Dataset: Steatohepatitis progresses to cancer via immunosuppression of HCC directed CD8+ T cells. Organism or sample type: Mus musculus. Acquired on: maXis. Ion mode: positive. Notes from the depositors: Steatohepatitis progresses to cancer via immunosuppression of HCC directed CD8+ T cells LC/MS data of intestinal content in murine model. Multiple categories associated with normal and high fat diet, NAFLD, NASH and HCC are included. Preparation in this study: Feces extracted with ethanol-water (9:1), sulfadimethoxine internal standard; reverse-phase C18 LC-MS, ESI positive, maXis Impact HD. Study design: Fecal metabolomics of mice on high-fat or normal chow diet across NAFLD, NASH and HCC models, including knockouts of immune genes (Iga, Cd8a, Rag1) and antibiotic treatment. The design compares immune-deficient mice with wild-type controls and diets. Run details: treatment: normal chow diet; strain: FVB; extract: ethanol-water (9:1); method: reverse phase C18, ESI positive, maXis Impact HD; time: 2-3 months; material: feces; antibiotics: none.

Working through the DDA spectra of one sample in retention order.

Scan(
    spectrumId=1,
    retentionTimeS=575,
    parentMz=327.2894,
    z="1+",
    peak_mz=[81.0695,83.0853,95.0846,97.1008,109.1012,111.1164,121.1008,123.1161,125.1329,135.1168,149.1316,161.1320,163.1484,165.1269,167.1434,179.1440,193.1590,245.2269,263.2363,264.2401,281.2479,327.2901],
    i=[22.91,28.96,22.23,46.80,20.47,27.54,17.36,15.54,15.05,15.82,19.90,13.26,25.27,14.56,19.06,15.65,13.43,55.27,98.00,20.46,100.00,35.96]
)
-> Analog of FA 18:2 ethyl ester; mass difference +18.0106, +H2O. Ion formula C20H39O3+. Reads as water added: a hydrated form, or a less dehydrated ion of the same compound. Treat the relationship as a lead only.

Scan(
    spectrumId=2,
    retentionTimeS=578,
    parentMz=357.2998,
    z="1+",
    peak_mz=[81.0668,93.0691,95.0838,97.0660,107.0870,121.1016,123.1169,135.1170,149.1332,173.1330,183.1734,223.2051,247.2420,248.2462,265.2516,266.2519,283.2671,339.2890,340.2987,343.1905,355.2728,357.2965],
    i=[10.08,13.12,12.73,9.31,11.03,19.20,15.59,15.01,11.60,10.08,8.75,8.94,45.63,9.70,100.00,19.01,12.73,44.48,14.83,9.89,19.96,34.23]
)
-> Ion C21H41O4+, likely [M+H]+ of C21H40O4; structure open. Class: Glycerolipids.

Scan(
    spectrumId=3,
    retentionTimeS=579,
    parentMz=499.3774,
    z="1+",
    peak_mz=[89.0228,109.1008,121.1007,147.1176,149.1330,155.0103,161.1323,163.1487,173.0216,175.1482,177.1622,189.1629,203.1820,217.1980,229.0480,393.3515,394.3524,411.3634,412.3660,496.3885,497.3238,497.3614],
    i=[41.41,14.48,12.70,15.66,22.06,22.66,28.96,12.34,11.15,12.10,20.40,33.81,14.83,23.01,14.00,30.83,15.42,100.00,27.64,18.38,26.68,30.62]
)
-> Ion formula C32H51O4+; adduct and structure open.

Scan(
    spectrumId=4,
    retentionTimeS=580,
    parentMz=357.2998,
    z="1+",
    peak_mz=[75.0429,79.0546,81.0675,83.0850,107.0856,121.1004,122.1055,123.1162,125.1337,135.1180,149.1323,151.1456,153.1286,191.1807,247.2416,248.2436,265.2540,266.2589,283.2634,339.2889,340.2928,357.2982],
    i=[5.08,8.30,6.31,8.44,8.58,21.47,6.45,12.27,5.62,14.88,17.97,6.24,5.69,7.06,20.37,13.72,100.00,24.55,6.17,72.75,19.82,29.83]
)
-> C21H40O4, [M+H]+: MG 18:1 or an isomer (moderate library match). Double-bond position and branching are not determined. Belongs to monoacylglycerol.

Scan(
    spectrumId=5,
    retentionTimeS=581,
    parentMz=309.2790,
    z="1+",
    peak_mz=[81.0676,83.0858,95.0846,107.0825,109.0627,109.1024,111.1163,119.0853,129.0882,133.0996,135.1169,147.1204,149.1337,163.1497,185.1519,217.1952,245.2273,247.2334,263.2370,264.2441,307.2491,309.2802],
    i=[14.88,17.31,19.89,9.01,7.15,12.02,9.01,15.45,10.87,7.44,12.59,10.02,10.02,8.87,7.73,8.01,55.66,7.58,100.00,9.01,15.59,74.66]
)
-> Ion C20H37O2+, likely [M+H]+ of C20H36O2; structure open. Class: Fatty Acyls.

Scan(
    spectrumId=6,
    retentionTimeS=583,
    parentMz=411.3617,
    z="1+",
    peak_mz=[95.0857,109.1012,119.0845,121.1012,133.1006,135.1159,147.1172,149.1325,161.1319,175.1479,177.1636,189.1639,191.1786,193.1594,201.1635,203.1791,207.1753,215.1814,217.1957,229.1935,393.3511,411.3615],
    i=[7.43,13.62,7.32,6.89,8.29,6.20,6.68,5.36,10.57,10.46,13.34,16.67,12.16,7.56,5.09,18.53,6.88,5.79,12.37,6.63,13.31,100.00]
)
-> Ion formula C29H47O+; adduct and structure open.

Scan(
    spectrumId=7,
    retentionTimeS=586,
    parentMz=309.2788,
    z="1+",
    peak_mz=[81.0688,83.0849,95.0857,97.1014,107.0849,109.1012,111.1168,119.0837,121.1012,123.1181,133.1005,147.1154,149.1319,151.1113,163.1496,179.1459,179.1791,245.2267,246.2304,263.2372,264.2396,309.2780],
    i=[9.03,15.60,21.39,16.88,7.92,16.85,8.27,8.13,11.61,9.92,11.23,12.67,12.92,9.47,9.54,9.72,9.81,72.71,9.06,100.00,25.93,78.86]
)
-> Ion C20H37O2+, likely [M+H]+ of C20H36O2; structure open.

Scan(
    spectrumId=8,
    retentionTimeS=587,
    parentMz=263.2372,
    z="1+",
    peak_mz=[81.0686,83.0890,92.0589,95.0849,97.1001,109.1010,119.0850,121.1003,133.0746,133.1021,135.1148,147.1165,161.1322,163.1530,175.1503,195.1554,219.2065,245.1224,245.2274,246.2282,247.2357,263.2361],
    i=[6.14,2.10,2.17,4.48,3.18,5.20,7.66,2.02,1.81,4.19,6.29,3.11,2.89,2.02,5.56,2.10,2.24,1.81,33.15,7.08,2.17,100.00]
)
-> Ion formula C18H31O+; adduct and structure open.

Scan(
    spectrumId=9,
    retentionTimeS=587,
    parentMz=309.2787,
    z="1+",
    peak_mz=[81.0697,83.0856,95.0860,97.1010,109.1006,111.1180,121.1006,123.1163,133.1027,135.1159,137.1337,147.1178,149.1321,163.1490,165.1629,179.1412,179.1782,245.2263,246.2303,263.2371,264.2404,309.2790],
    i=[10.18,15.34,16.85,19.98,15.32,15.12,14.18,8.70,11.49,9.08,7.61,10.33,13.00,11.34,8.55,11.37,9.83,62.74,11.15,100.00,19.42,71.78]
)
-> Ion C20H37O2+, likely [M+H]+ of C20H36O2; structure open.

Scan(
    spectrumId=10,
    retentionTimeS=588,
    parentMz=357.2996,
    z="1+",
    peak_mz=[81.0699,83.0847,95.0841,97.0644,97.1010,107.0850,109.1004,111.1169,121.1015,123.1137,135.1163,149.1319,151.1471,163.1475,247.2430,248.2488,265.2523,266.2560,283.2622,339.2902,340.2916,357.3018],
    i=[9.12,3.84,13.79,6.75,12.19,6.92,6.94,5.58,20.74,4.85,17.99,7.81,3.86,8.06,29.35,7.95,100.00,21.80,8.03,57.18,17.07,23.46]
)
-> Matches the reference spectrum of MG 18:1: C21H40O4, ion [M+H]+. Double-bond position and branching are not determined.

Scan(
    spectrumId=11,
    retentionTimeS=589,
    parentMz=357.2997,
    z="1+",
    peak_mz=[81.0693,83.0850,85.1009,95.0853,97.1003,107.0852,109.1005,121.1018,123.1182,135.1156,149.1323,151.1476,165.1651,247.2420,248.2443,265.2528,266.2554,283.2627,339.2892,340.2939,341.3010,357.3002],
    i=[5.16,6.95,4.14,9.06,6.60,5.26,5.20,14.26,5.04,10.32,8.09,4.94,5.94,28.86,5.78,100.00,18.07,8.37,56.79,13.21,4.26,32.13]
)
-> MG 18:1, C21H40O4, [M+H]+ (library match). Double-bond position and branching are not determined.

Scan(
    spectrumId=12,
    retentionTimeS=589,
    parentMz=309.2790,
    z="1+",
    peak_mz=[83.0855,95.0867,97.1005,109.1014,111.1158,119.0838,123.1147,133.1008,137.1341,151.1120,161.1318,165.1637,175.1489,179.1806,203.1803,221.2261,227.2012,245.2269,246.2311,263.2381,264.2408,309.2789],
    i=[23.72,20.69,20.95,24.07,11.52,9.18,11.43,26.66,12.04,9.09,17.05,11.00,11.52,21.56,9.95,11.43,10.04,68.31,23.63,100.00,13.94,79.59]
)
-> Ion C20H37O2+, likely [M+H]+ of C20H36O2; structure open. Class: Fatty Acyls.

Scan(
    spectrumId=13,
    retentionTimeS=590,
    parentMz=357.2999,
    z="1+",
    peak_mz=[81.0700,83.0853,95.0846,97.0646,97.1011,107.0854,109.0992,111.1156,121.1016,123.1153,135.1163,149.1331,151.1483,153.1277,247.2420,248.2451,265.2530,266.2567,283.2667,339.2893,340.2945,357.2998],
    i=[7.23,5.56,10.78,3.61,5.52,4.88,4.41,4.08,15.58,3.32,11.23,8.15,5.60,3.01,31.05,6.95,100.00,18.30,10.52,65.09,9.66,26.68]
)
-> [M+H]+ of MG 18:1, C21H40O4; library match, given at the level the spectrum supports. Double-bond position and branching are not determined. Belongs to monoacylglycerol.

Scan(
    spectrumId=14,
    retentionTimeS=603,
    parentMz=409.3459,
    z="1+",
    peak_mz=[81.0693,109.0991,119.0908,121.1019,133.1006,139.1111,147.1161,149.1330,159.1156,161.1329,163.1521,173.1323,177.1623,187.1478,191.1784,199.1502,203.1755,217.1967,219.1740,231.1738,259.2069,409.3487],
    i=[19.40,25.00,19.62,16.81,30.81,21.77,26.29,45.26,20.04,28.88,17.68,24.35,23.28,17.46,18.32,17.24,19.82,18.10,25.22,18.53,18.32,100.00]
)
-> Ion formula C29H45O+; adduct and structure open.

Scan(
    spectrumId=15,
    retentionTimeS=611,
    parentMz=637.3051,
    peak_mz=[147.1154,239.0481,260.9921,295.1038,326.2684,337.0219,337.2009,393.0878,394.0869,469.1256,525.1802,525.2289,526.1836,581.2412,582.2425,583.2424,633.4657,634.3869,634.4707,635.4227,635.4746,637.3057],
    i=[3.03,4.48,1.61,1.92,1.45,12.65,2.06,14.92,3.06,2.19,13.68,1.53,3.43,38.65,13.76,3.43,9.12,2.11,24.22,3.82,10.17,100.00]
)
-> Unknown.

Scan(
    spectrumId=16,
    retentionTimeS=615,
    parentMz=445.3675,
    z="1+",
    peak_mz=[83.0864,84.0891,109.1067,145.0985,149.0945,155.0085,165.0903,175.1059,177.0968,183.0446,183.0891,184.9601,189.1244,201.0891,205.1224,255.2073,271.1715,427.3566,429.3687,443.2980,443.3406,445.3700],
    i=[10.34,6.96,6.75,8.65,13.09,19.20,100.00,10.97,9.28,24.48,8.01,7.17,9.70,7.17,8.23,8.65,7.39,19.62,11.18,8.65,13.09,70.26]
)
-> Ion formula C29H49O3+; adduct and structure open. Class: Prenol lipids.

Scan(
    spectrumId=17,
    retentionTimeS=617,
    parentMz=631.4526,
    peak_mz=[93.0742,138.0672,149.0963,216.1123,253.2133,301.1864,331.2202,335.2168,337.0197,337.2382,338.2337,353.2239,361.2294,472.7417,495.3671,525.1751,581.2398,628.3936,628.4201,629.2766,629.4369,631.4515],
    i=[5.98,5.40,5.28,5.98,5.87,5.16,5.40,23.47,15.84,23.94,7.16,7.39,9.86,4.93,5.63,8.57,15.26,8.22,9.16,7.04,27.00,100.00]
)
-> No confident match or formula.

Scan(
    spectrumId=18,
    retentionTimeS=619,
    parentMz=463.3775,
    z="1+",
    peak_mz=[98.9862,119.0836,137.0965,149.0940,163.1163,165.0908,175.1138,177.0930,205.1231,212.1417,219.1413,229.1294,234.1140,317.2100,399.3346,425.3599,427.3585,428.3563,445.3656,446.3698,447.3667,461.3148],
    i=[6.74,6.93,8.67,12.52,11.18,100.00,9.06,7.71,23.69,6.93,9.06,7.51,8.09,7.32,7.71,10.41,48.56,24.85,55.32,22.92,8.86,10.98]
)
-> Ion formula C29H51O4+; adduct and structure open.

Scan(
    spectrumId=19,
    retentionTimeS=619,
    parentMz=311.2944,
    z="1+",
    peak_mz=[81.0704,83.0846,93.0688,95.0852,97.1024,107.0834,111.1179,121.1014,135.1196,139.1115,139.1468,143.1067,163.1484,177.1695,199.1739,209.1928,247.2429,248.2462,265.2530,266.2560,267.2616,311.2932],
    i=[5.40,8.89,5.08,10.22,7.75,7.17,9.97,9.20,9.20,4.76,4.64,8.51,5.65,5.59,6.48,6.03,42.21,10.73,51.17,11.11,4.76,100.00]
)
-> Ion C20H39O2+, likely [M+H]+ of C20H38O2; structure open.

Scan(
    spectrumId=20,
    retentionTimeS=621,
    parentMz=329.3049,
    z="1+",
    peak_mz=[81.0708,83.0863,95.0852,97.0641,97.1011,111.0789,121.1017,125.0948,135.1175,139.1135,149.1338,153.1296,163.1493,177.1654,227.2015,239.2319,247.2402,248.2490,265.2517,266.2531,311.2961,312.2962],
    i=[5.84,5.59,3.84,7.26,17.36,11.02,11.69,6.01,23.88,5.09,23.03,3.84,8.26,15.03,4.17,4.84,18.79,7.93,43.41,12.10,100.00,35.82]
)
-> Ion C20H41O3+, likely [M+H]+ of C20H40O3; structure open. Class: Fatty Acyls.
Structure candidates for C20H40O3 [M+H]+, most likely first: ethyl 12-hydroxyoctadecanoate, CCCCCCC(O)CCCCCCCCCCC(=O)OCC (9%); ethyl 10-hydroxyoctadecanoate, CCCCCCCCC(O)CCCCCCCCC(=O)OCC (7%); ethyl 9-hydroxyoctadecanoate, CCCCCCCCCC(O)CCCCCCCC(=O)OCC (6%); other (78%)

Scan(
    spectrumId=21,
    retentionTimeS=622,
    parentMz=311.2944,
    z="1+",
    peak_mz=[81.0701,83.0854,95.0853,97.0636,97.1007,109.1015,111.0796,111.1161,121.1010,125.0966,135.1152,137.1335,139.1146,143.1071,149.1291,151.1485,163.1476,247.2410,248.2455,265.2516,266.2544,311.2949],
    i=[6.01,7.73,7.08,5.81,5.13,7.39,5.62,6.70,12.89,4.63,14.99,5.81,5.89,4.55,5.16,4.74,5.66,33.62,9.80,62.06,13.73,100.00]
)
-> Ion C20H39O2+, likely [M+H]+ of C20H38O2; structure open.

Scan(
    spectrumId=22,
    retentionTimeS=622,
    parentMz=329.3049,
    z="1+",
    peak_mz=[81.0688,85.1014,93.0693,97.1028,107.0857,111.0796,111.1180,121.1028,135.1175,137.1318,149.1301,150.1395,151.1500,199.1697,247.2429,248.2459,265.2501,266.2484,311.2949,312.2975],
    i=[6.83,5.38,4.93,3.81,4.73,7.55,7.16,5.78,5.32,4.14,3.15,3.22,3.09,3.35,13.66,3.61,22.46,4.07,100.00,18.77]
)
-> Ion C20H41O3+, likely [M+H]+ of C20H40O3; structure open.
Structure candidates for C20H40O3 [M+H]+, most likely first: ethyl 12-hydroxyoctadecanoate, CCCCCCC(O)CCCCCCCCCCC(=O)OCC (9%); ethyl 10-hydroxyoctadecanoate, CCCCCCCCC(O)CCCCCCCCC(=O)OCC (7%); ethyl 9-hydroxyoctadecanoate, CCCCCCCCCC(O)CCCCCCCC(=O)OCC (6%); other (78%)

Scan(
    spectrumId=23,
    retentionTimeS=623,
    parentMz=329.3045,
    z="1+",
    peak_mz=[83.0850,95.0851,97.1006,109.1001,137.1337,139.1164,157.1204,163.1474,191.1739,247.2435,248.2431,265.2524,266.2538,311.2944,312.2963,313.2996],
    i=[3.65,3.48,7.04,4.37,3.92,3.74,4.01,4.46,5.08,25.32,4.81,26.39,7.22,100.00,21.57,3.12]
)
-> Ion C20H41O3+, likely [M+H]+ of C20H40O3; structure open. Class: Fatty Acyls.
Structure candidates for C20H40O3 [M+H]+, most likely first: ethyl 12-hydroxyoctadecanoate, CCCCCCC(O)CCCCCCCCCCC(=O)OCC (9%); ethyl 10-hydroxyoctadecanoate, CCCCCCCCC(O)CCCCCCCCC(=O)OCC (7%); ethyl 9-hydroxyoctadecanoate, CCCCCCCCCC(O)CCCCCCCC(=O)OCC (6%); other (78%)

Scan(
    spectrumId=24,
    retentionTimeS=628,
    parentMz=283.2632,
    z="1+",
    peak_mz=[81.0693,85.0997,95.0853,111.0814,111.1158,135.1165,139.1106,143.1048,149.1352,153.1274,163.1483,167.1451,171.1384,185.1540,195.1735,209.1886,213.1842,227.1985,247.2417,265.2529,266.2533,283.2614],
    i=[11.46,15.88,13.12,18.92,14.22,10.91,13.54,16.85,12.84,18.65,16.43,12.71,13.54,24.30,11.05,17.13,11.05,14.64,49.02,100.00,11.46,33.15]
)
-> Ion formula C18H35O2+; adduct and structure open.

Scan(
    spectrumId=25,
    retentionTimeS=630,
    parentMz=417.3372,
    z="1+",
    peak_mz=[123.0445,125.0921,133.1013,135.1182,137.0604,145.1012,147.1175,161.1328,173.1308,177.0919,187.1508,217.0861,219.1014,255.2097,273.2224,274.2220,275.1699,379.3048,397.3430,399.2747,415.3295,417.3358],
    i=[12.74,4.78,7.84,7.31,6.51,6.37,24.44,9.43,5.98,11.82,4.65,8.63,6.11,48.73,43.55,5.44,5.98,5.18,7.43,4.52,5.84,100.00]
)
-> Ion formula C27H45O3+; adduct and structure open.
Structure candidates for C27H44O3 [M+H]+, most likely first: Tigogenin, CC1CCC2(OC1)OC1CC3C4CCC5CC(O)CCC5(C)C4CCC3(C)C1C2C (26%); CC1CCC2(OC1)OC1CC3C4CCC5CCC(O)CC5(C)C4CCC3(C)C1C2C (17%); CC1=C(CCC(C)CO)OC2CC3C4CCC5CC(O)CCC5(C)C4CCC3(C)C12 (9%); CC1CCC2(OC1)OC1CC3C4CCC5CCCCC5(C)C4CC(O)C3(C)C1C2C (7%); CC1COC(C2OC3CC4C5CCC6CC(O)CCC6(C)C5CCC4(C)C3C2C)C1 (5%); other (36%)
